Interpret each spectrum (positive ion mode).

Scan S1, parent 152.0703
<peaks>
152.0703;999 (C8H10NO2+ (precursor))
109.0520;228 (C6H7NO+•)
129.0200;23
96.0441;22 (C5H6NO+ loss of C3H4O)
137.0944;14
110.0346;14
135.0298;13
110.0598;13 (C6H8NO+ loss of C2H2O)
128.0451;12
124.0754;11 (C7H10NO+ loss of CO)
101.0249;11
134.0597;7
106.0036;6
80.0494;5
106.0648;5
</peaks>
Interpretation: The ion is C8H10NO2+. (p = 1.00). RT = 23 s.
Possible structures (probability): 1-(3-hydroxypyridin-1-ium-1-yl)propan-2-one, CC(=O)C[n+]1cccc(O)c1 as [M]+ (0.16); 1-(2-oxopropyl)pyridin-4-one, CC(=O)Cn1ccc(=O)cc1 as [M+H]+ (0.08); Acetaminophen, CC(=O)Nc1ccc(O)cc1 as [M+H]+ (0.04); none of these (0.72)

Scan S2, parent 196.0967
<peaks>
96.0442;999 (C5H6NO+ loss of C5H8O2)
196.0963;953 (C10H14NO3+ (precursor))
101.0595;556 (C5H9O2+ loss of C5H5NO)
83.0491;98 (C5H7O+ loss of C5H7NO2)
178.0856;55 (C10H12NO2+ loss of H2O)
139.0698;51
152.0702;25
138.0658;23
110.0599;19
87.0440;14
108.0440;14
121.0645;13
178.0495;13
160.0755;12
150.0912;11
</peaks>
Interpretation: The ion is C10H14NO3+. (p = 0.99). RT = 24 s.
Possible structures for C10H13NO3 [M+H]+ (probability): 5-(4-oxo-1-pyridinyl)pentanoic acid, O=C(O)CCCCn1ccc(=O)cc1 (0.14); O=C([O-])CCCC[n+]1cccc(O)c1 (in silico) (0.03); none of these (0.83)

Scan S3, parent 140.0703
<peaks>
140.0702;999 (C7H10NO2+ (precursor))
96.0442;305 (C5H6NO+ loss of C2H4O)
112.0391;190 (C5H6NO2+ loss of C2H4)
122.0598;155 (C7H8NO+ loss of H2O)
112.0754;21 (C6H10NO+ loss of CO)
100.0241;6
94.0650;6
126.0546;6
109.0520;5
</peaks>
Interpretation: Ion C7H10NO2+, likely [M+H]+ of C7H9NO2; structure open. (p = 0.88). RT = 26 s.
Possible structures for C7H9NO2 [M+H]+ (probability): 6-(2-hydroxyethyl)pyridin-3-ol, OCCc1ccc(O)cn1 (0.11); 1-(2-hydroxyethyl)pyridin-2-one, O=c1ccccn1CCO (0.09); 1-(2-hydroxyethyl)pyridin-4-one, O=c1ccn(CCO)cc1 (0.07); 2-(2-hydroxyethyl)pyridin-3-ol, OCCc1ncccc1O (0.03); none of these (0.70)

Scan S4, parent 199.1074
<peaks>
199.1072;999 (C9H15N2O3+ (precursor))
163.0862;917 (C9H11N2O+ loss of 2 H2O)
181.0967;749 (C9H13N2O2+ loss of H2O)
135.0913;459 (C8H11N2+ loss of CH2O2 + H2O)
151.0863;374 (C8H11N2O+ loss of CH4O2)
121.0758;343 (C7H9N2+ loss of C2H6O3)
153.1019;232 (C8H13N2O+ loss of CH2O2)
125.0707;144 (C6H9N2O+ loss of C3H6O2)
139.0863;105 (C7H11N2O+ loss of C2H4O2)
137.0705;102 (C7H9N2O+ loss of C2H6O2)
109.0758;96 (C6H9N2+ loss of C3H6O3)
133.0757;86 (C8H9N2+ loss of CH6O3)
145.0757;59 (C9H9N2+ loss of 3 H2O)
112.0755;36
122.0835;34
138.0784;34
181.0691;31
94.0650;19
111.0914;18
134.0836;18
171.0875;17
84.0444;17
97.0759;16
153.0541;16
108.0680;15
181.0130;15
123.0551;13
123.0914;13
151.1212;12
95.0601;11
137.1068;10
96.0443;10
171.1122;10
</peaks>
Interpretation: Ion C9H15N2O3+, likely [M+H]+ of C9H14N2O3; structure open. Class: Diazines. (p = 0.98). RT = 29 s.
Possible structures for C9H14N2O3 [M+H]+ (probability): 2-Methyl-3-(2',3',4'-trihydroxybutyl)pyrazine, Cc1nccnc1CC(O)C(O)CO (0.26); 4-(6-methylpyrazin-2-yl)butane-1,2,3-triol, Cc1cncc(CC(O)C(O)CO)n1 (0.22); none of these (0.52)

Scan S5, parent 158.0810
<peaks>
158.0809;999 (C7H12NO3+ (precursor))
112.0755;552 (C6H10NO+ loss of CH2O2)
84.0443;126 (C4H6NO+ loss of C3H6O2)
116.0704;98 (C5H10NO2+ loss of C2H2O)
130.0860;92 (C6H12NO2+ loss of CO)
98.0599;65 (C5H8NO+ loss of C2H4O2)
140.0702;64 (C7H10NO2+ loss of H2O)
85.0283;44 (C4H5O2+ loss of C3H7NO)
130.0497;25 (C5H8NO3+ loss of C2H4)
112.0473;24
84.0807;16
112.1116;13
140.0337;11
99.0802;11
100.0241;8
127.0495;7
112.0393;7
102.0549;7
98.0962;7
140.1066;6
</peaks>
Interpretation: The ion is C7H12NO3+. Class: Carboxylic acids and derivatives. Possibly formed in the source. (p = 1.00). RT = 30 s

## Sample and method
MS platform: Q Exactive
Sample metadata: extract: methanol-water (1:1); run type: standard; material: tea stain extract; method: C18 reverse phase, ESI positive, Q Exactive
Data set: phase2 1000 teeth
Tags: Teeth, Stains
